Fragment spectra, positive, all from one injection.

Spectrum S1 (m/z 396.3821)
123.116 : 1
140.107 : 2 <C8H14NO+>
340.356 : 7 <C22H46NO+>
354.372 : 39 <C23H48NO+>
368.352 : 1
396.382 : 100 <precursor>
Which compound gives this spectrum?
Ion formula C25H50NO2+; adduct and structure open. (p = 0.98). Retention time: 1780 s.

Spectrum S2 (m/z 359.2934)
191.106 : 51 <C12H15O2+>
359.293 : 100 <precursor>
Annotation?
The ion is best explained as C24H39O2+. Retention time: 1874 s.

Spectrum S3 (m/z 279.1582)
109.101 : 3 <C8H13+>
149.023 : 100 <C8H5O3+>
What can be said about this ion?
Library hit: Dibutyl phthalate; C16H22O4; [M+H]+; CCCCOC(=O)c1ccccc1C(=O)OCCCC. A positional isomer or stereoisomer could give the same spectrum. (Benzenoids / Benzene and substituted derivatives). Retention time: 1783 s.

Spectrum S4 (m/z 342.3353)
314.341 : 65 <C20H44NO+>
324.325 : 30 <C21H42NO+>
342.336 : 100 <precursor>
What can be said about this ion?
Ion C21H44NO2+, likely [M+H]+ of C21H43NO2; structure open. (p = 0.89). Retention time: 2001 s.

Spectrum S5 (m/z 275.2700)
93.070 : 3 <C7H9+>
95.085 : 11 <C7H11+>
97.101 : 10 <C7H13+>
107.085 : 12 <C8H11+>
109.101 : 16 <C8H13+>
111.117 : 6 <C8H15+>
121.101 : 28 <C9H13+>
123.117 : 11 <C9H15+>
135.080 : 4
135.116 : 27 <C10H15+>
137.132 : 7 <C10H17+>
149.059 : 4
149.132 : 33 <C11H17+>
151.148 : 5 <C11H19+>
163.148 : 21 <C12H19+>
165.163 : 4 <C12H21+>
177.163 : 20 <C13H21+>
179.179 : 4 <C13H23+>
191.108 : 2
191.179 : 54 <C14H23+>
205.194 : 17 <C15H25+>
219.137 : 2
219.210 : 10 <C16H27+>
233.153 : 3
233.226 : 3 <C17H29+>
257.226 : 2
275.273 : 100 <precursor>
Which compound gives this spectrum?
Ion formula C20H35+; adduct and structure open. Likely class: Unsaturated hydrocarbons. (p = 1.00). Retention time: 1741 s.

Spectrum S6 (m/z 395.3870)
95.085 : 42 <C7H11+>
97.101 : 62 <C7H13+>
99.080 : 6 <C6H11O+>
109.101 : 84 <C8H13+>
111.117 : 67 <C8H15+>
121.101 : 8 <C9H13+>
123.117 : 76 <C9H15+>
125.132 : 23 <C9H17+>
127.111 : 26 <C8H15O+>
135.116 : 8 <C10H15+>
137.132 : 46 <C10H17+>
139.148 : 5 <C10H19+>
141.127 : 7 <C9H17O+>
149.132 : 21 <C11H17+>
151.148 : 100 <C11H19+>
163.148 : 6 <C12H19+>
165.163 : 29 <C12H21+>
167.143 : 10 <C11H19O+>
169.158 : 5 <C11H21O+>
177.163 : 8 <C13H21+>
179.179 : 11 <C13H23+>
191.179 : 24 <C14H23+>
193.195 : 11 <C14H25+>
205.194 : 5 <C15H25+>
207.210 : 5 <C15H27+>
233.226 : 11
235.242 : 5 <C17H31+>
249.257 : 5 <C18H33+>
Identity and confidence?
Ion C26H51O2+, likely [M+H]+ of C26H50O2; structure open. (p = 0.81). Retention time: 1974 s.

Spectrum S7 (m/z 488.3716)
95.085 : 10 <C7H11+>
107.085 : 14 <C8H11+>
109.101 : 12 <C8H13+>
111.117 : 10 <C8H15+>
121.101 : 20 <C9H13+>
123.080 : 19 <C8H11O+>
125.096 : 10 <C8H13O+>
135.080 : 38 <C9H11O+>
135.116 : 13 <C10H15+>
137.096 : 14 <C9H13O+>
149.059 : 10 <C9H9O2+>
149.096 : 41 <C10H13O+>
149.132 : 21 <C11H17+>
153.091 : 10 <C9H13O2+>
163.075 : 17 <C10H11O2+>
163.111 : 11 <C11H15O+>
163.148 : 20 <C12H19+>
177.090 : 30 <C11H13O2+>
181.085 : 13 <C10H13O3+>
187.148 : 20 <C14H19+>
191.143 : 24 <C13H19O+>
195.101 : 10 <C11H15O3+>
205.158 : 61 <C14H21O+>
215.143 : 16 <C15H19O+>
233.153 : 100 <C15H21O2+>
251.163 : 47 <C15H23O3+>
277.190 : 76
278.194 : 15
Which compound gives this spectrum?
Ion C30H50NO4+, likely [M+NH4]+ of C30H46O4; structure open. (p = 0.93). Retention time: 1911 s.

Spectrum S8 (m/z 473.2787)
305.093 : 9 <C16H18O4P+>
319.109 : 4
361.155 : 57 <C20H26O4P+>
363.171 : 4
417.218 : 100 <C24H34O4P+>
473.280 : 10 <precursor>
What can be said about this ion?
Ion C28H42O4P+, likely [M+H]+ of C28H41O4P; structure open. Likely class: Organic phosphoric acids and derivatives. (p = 0.92). Retention time: 1819 s.
Chance of each structure for C28H41O4P [M+H]+: CC(C)(C)c1cc2c(c(C(C)(C)C)c1)OP(=O)(O)Oc1c-2cc(C(C)(C)C)cc1C(C)(C)C: 0.49 | CCCc1cc2c(c(C(C)(C)C)c1)OP(=O)(O)Oc1c(cc(CCC)cc1C(C)(C)C)CC2: 0.03 | something else: 0.48

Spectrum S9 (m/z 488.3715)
109.101 : 5 <C8H13+>
121.101 : 6 <C9H13+>
123.080 : 7 <C8H11O+>
135.080 : 21 <C9H11O+>
135.116 : 11 <C10H15+>
137.096 : 5 <C9H13O+>
139.075 : 6 <C8H11O2+>
149.095 : 10 <C10H13O+>
149.132 : 10 <C11H17+>
153.090 : 5 <C9H13O2+>
153.126 : 5 <C10H17O+>
163.075 : 6 <C10H11O2+>
163.110 : 5 <C11H15O+>
163.148 : 11 <C12H19+>
165.163 : 9 <C12H21+>
173.132 : 4 <C13H17+>
177.091 : 10 <C11H13O2+>
181.085 : 9 <C10H13O3+>
187.147 : 11 <C14H19+>
191.143 : 18 <C13H19O+>
195.137 : 30 <C12H19O2+>
205.158 : 52 <C14H21O+>
209.153 : 18 <C13H21O2+>
215.142 : 17 <C15H19O+>
233.153 : 92 <C15H21O2+>
251.163 : 100 <C15H23O3+>
345.205 : 16 <C21H29O4+>
453.334 : 9 <C30H45O3+>
Identity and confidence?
Ion C30H50NO4+, likely [M+NH4]+ of C30H46O4; structure open. (p = 0.98). Retention time: 1973 s.

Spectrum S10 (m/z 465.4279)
95.085 : 31 <C7H11+>
97.101 : 25 <C7H13+>
109.101 : 67 <C8H13+>
111.080 : 14 <C7H11O+>
111.117 : 23 <C8H15+>
121.101 : 11 <C9H13+>
123.117 : 47 <C9H15+>
125.132 : 9 <C9H17+>
127.111 : 7 <C8H15O+>
135.116 : 8 <C10H15+>
137.096 : 8 <C9H13O+>
137.132 : 24 <C10H17+>
138.127 : 14
139.111 : 11 <C9H15O+>
149.132 : 13 <C11H17+>
151.148 : 43 <C11H19+>
163.148 : 16 <C12H19+>
165.163 : 11 <C12H21+>
167.143 : 5 <C11H19O+>
177.163 : 11 <C13H21+>
181.158 : 4 <C12H21O+>
183.149 : 10
191.179 : 14 <C14H23+>
193.195 : 7 <C14H25+>
205.195 : 7 <C15H25+>
233.226 : 6 <C17H29+>
429.408 : 17 <C30H53O+>
447.419 : 100 <C30H55O2+>
What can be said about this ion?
Ion formula C30H57O3+; adduct and structure open. (p = 0.97). Retention time: 1942 s.

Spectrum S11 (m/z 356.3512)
95.085 : 5 <C7H11+>
100.076 : 3
109.101 : 3
295.299 : 19 <C20H39O+>
296.331 : 9 <C20H42N+>
308.331 : 3
310.346 : 3
326.341 : 4
338.341 : 100 <C22H44NO+>
356.352 : 37 <precursor>
Which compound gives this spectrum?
Ion C22H46NO2+, likely [M+H]+ of C22H45NO2; structure open. (p = 0.98). Retention time: 1916 s.
Chance of each structure for C22H45NO2 [M+H]+: Arachidoyl Ethanolamide, CCCCCCCCCCCCCCCCCCCC(=O)NCCO: 0.09 | 3-hydroxy-N-octadecylbutanamide, CCCCCCCCCCCCCCCCCCNC(=O)CC(C)O: 0.03 | something else: 0.88

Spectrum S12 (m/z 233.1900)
107.049 : 8 <C7H7O+>
135.080 : 100 <C9H11O+>
149.096 : 26 <C10H13O+>
163.111 : 79 <C11H15O+>
176.143 : 4
177.127 : 17 <C12H17O+>
205.122 : 3
Best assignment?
Ion formula C16H25O+; adduct and structure open. (p = 1.00). Retention time: 1967 s.
Chance of each structure for C16H24O [M+H]+: 6-ethoxy-1,1,4,4-tetramethyl-2,3-dihydronaphthalene, CCOc1ccc2c(c1)C(C)(C)CCC2(C)C: 0.06 | 3-ethyl-5,5,8,8-tetramethyl-6,7-dihydronaphthalen-2-ol, CCc1cc2c(cc1O)C(C)(C)CCC2(C)C: 0.05 | something else: 0.89

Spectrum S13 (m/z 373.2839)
235.180 : 11 <C14H23N2O+>
275.211 : 100 <C17H27N2O+>
373.284 : 30 <precursor>
Which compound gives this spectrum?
Ion C23H37N2O2+, likely [M+H]+ of C23H36N2O2; structure open. (p = 0.91). Retention time: 2039 s.

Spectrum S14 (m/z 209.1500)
91.054 : 1 <C7H7+>
93.070 : 3 <C7H9+>
95.085 : 12 <C7H11+>
97.065 : 2 <C6H9O+>
105.069 : 1 <C8H9+>
107.085 : 6 <C8H11+>
109.065 : 1 <C7H9O+>
109.101 : 4 <C8H13+>
111.080 : 1 <C7H11O+>
117.069 : 1
121.101 : 2 <C9H13+>
125.096 : 1 <C8H13O+>
131.085 : 3 <C10H11+>
133.101 : 2 <C10H13+>
135.080 : 2 <C9H11O+>
135.117 : 1 <C10H15+>
147.116 : 2 <C11H15+>
149.023 : 1
149.096 : 1 <C10H13O+>
149.132 : 7 <C11H17+>
152.107 : 2
153.091 : 1 <C9H13O2+>
163.148 : 5 <C12H19+>
165.127 : 1 <C11H17O+>
166.122 : 2
173.132 : 11 <C13H17+>
191.143 : 13 <C13H19O+>
209.153 : 100 <precursor>
Identity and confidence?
Ion formula C13H21O2+; adduct and structure open. (p = 0.92). Retention time: 1761 s.

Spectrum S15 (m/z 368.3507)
95.085 : 5 <C7H11+>
97.101 : 3
109.101 : 5 <C8H13+>
123.117 : 3
326.341 : 21 <C21H44NO+>
340.357 : 100 <C22H46NO+>
368.352 : 80 <precursor>
Best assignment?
Best ion formula, uncertain: C23H46NO2+. (p = 0.81). Retention time: 1716 s.

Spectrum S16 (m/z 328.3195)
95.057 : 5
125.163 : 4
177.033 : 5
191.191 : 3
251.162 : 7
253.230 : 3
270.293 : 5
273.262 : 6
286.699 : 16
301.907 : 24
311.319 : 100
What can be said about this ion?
Ion formula C20H42NO2+; adduct and structure open. (p = 0.92). Retention time: 1834 s.
Chance of each structure for C20H41NO2 [M+H]+: N,N-Dimethylsphingosine, CCCCCCCCCCCCCC=CC(O)C(CO)N(C)C: 0.17 | something else: 0.83

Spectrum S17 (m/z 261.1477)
107.049 : 4 <C7H7O+>
135.080 : 100 <C9H11O+>
149.095 : 6 <C10H13O+>
163.111 : 3
What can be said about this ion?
Ion formula C16H21O3+; adduct and structure open. (p = 0.99). Retention time: 2041 s.

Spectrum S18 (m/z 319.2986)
95.085 : 19 <C7H11+>
97.101 : 3 <C7H13+>
105.070 : 1 <C8H9+>
107.085 : 2 <C8H11+>
109.101 : 17 <C8H13+>
111.117 : 1 <C8H15+>
119.085 : 1 <C9H11+>
121.101 : 4 <C9H13+>
123.117 : 12 <C9H15+>
133.101 : 1 <C10H13+>
135.116 : 5 <C10H15+>
137.132 : 7 <C10H17+>
147.117 : 1 <C11H15+>
149.132 : 3 <C11H17+>
151.148 : 5 <C11H19+>
161.132 : 2 <C12H17+>
163.148 : 2 <C12H19+>
165.164 : 3 <C12H21+>
175.148 : 2 <C13H19+>
179.179 : 1 <C13H23+>
189.163 : 1 <C14H21+>
219.210 : 1 <C16H27+>
221.190 : 2
235.205 : 2
249.221 : 2
263.236 : 2 <C18H31O+>
301.288 : 12 <C22H37+>
319.299 : 100 <precursor>
What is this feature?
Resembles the [M+H-H2O]+ spectrum of FA 18:2 (m/z 263.2369); the precursor differs by +C4H8. Ion formula C22H39O+. Suggests C4H8 more (longer chain). Treat the relationship as a lead only. Retention time: 2006 s.

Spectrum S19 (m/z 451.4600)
109.101 : 1 <C8H13+>
123.117 : 12 <C9H15+>
135.080 : 1 <C9H11O+>
140.143 : 1 <C9H18N+>
149.059 : 1
169.133 : 2 <C9H17N2O+>
312.325 : 1 <C20H42NO+>
329.248 : 1
378.372 : 8 <C25H48NO+>
419.398 : 1
433.405 : 1
434.434 : 11 <C29H56NO+>
451.461 : 100 <precursor>
Which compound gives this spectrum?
Ion C29H59N2O+, likely [M+H]+ of C29H58N2O; structure open. (p = 0.89). Retention time: 2068 s.
Chance of each structure for C29H58N2O [M+H]+: CCCCCCCCCCCCCCCCCCCC(=O)NC1CC(C)(C)NC(C)(C)C1 (in silico): 0.19 | something else: 0.81

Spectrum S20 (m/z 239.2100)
98.096 : 5 <C6H12N+>
124.112 : 7 <C8H14N+>
125.096 : 4 <C8H13O+>
126.127 : 4 <C8H16N+>
127.131 : 3
138.127 : 6 <C9H16N+>
139.111 : 5 <C9H15O+>
139.123 : 3 <C8H15N2+>
140.126 : 2
156.138 : 1
164.143 : 7 <C11H18N+>
178.159 : 3 <C12H20N+>
182.153 : 35 <C11H20NO+>
196.169 : 11 <C12H22NO+>
221.201 : 9 <C14H25N2+>
222.185 : 14 <C14H24NO+>
239.211 : 100 <precursor>
What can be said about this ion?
Ion C14H27N2O+, likely [M+H]+ of C14H26N2O; structure open. (p = 0.72). Retention time: 1869 s.

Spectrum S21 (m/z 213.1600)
96.081 : 5 <C6H10N+>
98.096 : 42 <C6H12N+>
112.112 : 36 <C7H14N+>
138.127 : 22 <C9H16N+>
153.138 : 90 <C9H17N2+>
213.159 : 100 <precursor>
Identity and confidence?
Ion C11H21N2O2+, likely [M+H]+ of C11H20N2O2; structure open. (p = 0.90). Retention time: 2028 s.

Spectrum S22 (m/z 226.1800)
93.070 : 3 <C7H9+>
95.085 : 9 <C7H11+>
97.065 : 2 <C6H9O+>
97.101 : 1 <C7H13+>
99.080 : 1
105.070 : 1
107.085 : 9 <C8H11+>
109.101 : 2 <C8H13+>
111.080 : 2 <C7H11O+>
114.091 : 1
121.101 : 3 <C9H13+>
124.112 : 1 <C8H14N+>
125.096 : 2 <C8H13O+>
128.107 : 1
131.085 : 4 <C10H11+>
135.117 : 1 <C10H15+>
147.117 : 2 <C11H15+>
149.132 : 4 <C11H17+>
163.148 : 15 <C12H19+>
167.153 : 1
173.132 : 29 <C13H17+>
180.174 : 11 <C12H22N+>
181.158 : 5 <C12H21O+>
191.143 : 11 <C13H19O+>
198.185 : 6 <C12H24NO+>
208.169 : 18 <C13H22NO+>
209.153 : 20 <C13H21O2+>
226.180 : 100 <precursor>
Annotation?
Ion formula C13H24NO2+; adduct and structure open. (p = 1.00). Retention time: 1757 s.

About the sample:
Organism or sample type: Homo sapiens
MS platform: LTQ Orbitrap Velos
Preparation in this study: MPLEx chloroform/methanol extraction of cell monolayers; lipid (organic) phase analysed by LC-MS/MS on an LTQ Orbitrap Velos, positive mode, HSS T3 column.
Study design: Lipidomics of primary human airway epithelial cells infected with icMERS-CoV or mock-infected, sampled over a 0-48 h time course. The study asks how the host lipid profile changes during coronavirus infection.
Time: 0 h
Treatment: mock infection
Material: primary human airway epithelial cells
Method: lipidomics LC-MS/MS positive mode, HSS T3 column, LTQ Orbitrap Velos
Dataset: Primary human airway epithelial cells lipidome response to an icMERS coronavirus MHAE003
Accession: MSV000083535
